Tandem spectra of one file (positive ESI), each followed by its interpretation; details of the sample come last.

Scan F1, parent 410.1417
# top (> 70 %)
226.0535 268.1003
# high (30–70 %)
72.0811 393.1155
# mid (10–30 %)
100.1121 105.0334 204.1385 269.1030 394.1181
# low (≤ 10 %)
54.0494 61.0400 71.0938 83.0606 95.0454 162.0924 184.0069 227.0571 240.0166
Likely formula C15H24N2O6S2 ([M+NH4]+, ion C15H28N3O6S2+). Retention 3.4 min.
Candidates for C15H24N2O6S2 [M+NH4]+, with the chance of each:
CCCN(CCC)S(=O)(=O)c1ccc(C(=O)NCCS(=O)(=O)O)cc1 (in silico), p=20%
other, p=80%
Peak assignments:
393.1155: C15H25N2O6S2+
268.1003: C13H18NO3S+
226.0535: C10H12NO3S+
204.1385: C13H18NO+
184.0069: C7H6NO3S+
105.0334: C7H5O+
100.1121: C6H14N+
72.0811: C4H10N+

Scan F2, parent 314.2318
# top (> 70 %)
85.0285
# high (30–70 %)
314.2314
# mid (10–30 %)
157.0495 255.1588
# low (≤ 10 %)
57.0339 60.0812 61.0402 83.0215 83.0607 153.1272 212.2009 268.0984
acylcarnitine; CAR 10:1; C17H31NO4; [M+H]+. Retention 3.6 min.
Peak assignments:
314.2314: precursor
255.1588: C14H23O4+
212.2009: C13H26NO+
157.0495: C7H9O4+
153.1272: C10H17O+
85.0285: C4H5O2+
60.0812: C3H10N+

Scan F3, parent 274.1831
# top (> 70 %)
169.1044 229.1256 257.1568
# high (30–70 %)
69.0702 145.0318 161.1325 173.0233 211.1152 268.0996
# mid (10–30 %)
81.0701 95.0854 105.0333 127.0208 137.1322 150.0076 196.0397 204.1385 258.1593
Composition C14H28NO2S+; not identified further. Retention 3.8 min.
Peak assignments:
257.1568: C14H25O2S+
229.1256: C12H21O2S+
211.1152: C12H19OS+
169.1044: C10H17S+
161.1325: C12H17+
145.0318: C6H9O2S+
137.1322: C10H17+
127.0208: C6H7OS+
105.0333: C7H5O+
95.0854: C7H11+
81.0701: C6H9+
69.0702: C5H9+

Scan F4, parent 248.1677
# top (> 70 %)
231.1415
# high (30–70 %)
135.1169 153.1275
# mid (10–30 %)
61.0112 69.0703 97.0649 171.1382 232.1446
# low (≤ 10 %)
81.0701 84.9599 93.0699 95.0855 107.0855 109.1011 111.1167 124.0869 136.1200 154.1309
Composition C12H26NO2S+; not identified further. Retention 3.4 min.
Peak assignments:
231.1415: C12H23O2S+
171.1382: C10H19O2+
153.1275: C10H17O+
135.1169: C10H15+
111.1167: C8H15+
109.1011: C8H13+
107.0855: C8H11+
97.0649: C6H9O+
95.0855: C7H11+
93.0699: C7H9+
81.0701: C6H9+
69.0703: C5H9+
61.0112: C2H5S+

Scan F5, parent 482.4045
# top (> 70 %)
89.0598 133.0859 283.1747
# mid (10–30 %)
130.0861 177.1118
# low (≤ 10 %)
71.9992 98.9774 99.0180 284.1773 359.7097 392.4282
Composition C25H56NO7+; not identified further. Likely class: Organooxygen compounds. Retention 5.5 min.
Peak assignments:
283.1747: C12H27O7+

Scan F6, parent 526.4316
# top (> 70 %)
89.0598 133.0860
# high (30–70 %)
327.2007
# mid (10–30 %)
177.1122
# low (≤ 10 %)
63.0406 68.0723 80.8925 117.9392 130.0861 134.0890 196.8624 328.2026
Likely formula C27H56O8 ([M+NH4]+, ion C27H60NO8+). Likely class: Organooxygen compounds. Retention 5.5 min.
Candidates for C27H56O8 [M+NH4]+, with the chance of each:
CCCCCCCCCCCCCOCCOCCOCCOCCOCCOCCOCCO, p=19%
CCCCCCCCCCCC(C)OCCOCCOCCOCCOCCOCCOCCO (in silico), p=10%
other, p=71%
Peak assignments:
327.2007: C14H31O8+

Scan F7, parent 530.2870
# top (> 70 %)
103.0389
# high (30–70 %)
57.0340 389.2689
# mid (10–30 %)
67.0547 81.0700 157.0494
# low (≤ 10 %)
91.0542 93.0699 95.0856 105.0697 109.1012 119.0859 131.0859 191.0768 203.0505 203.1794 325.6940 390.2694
Composition C26H45NO8P+; not identified further. Likely class: Glycerophospholipids. Retention 5.1 min.
Peak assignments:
389.2689: C24H37O4+
203.1794: C15H23+
157.0494: C7H9O4+
131.0859: C10H11+
119.0859: C9H11+
109.1012: C8H13+
105.0697: C8H9+
103.0389: C4H7O3+
95.0856: C7H11+
93.0699: C7H9+
91.0542: C7H7+
81.0700: C6H9+
67.0547: C5H7+
57.0340: C3H5O+

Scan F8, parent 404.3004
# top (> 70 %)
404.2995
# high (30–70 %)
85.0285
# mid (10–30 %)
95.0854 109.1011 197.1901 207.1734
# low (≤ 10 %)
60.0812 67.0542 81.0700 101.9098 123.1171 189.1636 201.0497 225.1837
Fragments are those of a acylcarnitine. Mass fits CAR 14:0;O2, C21H41NO6, as [M+H]+. Retention 3.6 min.
Peak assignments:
404.2995: precursor
207.1734: C14H23O+
197.1901: C13H25O+
189.1636: C14H21+
123.1171: C9H15+
109.1011: C8H13+
95.0854: C7H11+
85.0285: C4H5O2+
81.0700: C6H9+
67.0542: C5H7+
60.0812: C3H10N+

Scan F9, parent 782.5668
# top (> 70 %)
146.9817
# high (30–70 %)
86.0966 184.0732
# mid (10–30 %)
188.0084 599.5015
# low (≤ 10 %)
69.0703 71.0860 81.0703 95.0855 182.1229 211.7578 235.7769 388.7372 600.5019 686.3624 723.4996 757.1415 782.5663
Lipid PC 34:1 (C42H82NO8P, [M+Na]+); chains and positions are not fixed. Retention 5.5 min.
Peak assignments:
782.5663: precursor
188.0084: C4H8NNaO4P+
146.9817: C2H5NaO4P+
95.0855: C7H11+
86.0966: C5H12N+
81.0703: C6H9+

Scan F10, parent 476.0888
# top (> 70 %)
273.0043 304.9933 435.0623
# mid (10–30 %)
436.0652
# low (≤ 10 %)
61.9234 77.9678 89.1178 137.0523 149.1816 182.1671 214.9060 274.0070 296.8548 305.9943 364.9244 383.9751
Not annotated. Retention 3.5 min.

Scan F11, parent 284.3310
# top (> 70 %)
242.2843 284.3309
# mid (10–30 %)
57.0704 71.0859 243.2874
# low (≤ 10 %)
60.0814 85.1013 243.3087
Composition C19H42N+; not identified further. Retention 5.2 min.
Peak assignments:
284.3309: precursor
242.2843: C16H36N+
85.1013: C6H13+
71.0859: C5H11+
57.0704: C4H9+

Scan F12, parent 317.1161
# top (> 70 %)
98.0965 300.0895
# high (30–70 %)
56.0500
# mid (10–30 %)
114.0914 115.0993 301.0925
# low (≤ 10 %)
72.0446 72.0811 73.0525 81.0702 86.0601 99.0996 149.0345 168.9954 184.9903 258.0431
Likely formula C13H17NO5S ([M+NH4]+, ion C13H21N2O5S+). Likely class: Benzene and substituted derivatives. Retention 3.4 min.
Candidates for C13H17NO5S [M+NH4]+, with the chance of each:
4-[2-oxopropyl(propyl)sulfamoyl]benzoic acid, CCCN(CC(C)=O)S(=O)(=O)c1ccc(C(=O)O)cc1, p=33%
other, p=67%
Peak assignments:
300.0895: C13H18NO5S+
258.0431: C10H12NO5S+
168.9954: C7H5O3S+
114.0914: C6H12NO+
98.0965: C6H12N+
81.0702: C6H9+
72.0811: C4H10N+
72.0446: C3H6NO+
56.0500: C3H6N+

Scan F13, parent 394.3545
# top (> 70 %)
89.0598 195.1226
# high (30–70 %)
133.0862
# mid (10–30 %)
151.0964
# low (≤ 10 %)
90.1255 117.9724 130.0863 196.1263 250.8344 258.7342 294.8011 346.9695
Likely formula C21H44O5 ([M+NH4]+, ion C21H48NO5+). Retention 5.5 min.
Candidates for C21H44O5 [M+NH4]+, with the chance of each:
2-[2-[2-(2-tridecoxyethoxy)ethoxy]ethoxy]ethanol, CCCCCCCCCCCCCOCCOCCOCCOCCO, p=13%
2-[2-[2-(2-tridecan-7-yloxyethoxy)ethoxy]ethoxy]ethanol, CCCCCCC(CCCCCC)OCCOCCOCCOCCO, p=6%
CCCCCCCCCCCC(C)OCCOCCOCCOCCO (in silico), p=4%
other, p=77%
Peak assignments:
195.1226: C8H19O5+
151.0964: C6H15O4+

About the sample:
Organism or sample type: Rattus norvegicus
Acquired on: Q Exactive
Study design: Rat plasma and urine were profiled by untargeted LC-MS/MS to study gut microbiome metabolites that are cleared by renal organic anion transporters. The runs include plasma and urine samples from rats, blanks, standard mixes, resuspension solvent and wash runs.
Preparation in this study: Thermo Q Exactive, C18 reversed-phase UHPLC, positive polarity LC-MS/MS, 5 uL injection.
Method: C18 RP-UHPLC, Q Exactive, positive mode
Material: urine
Repository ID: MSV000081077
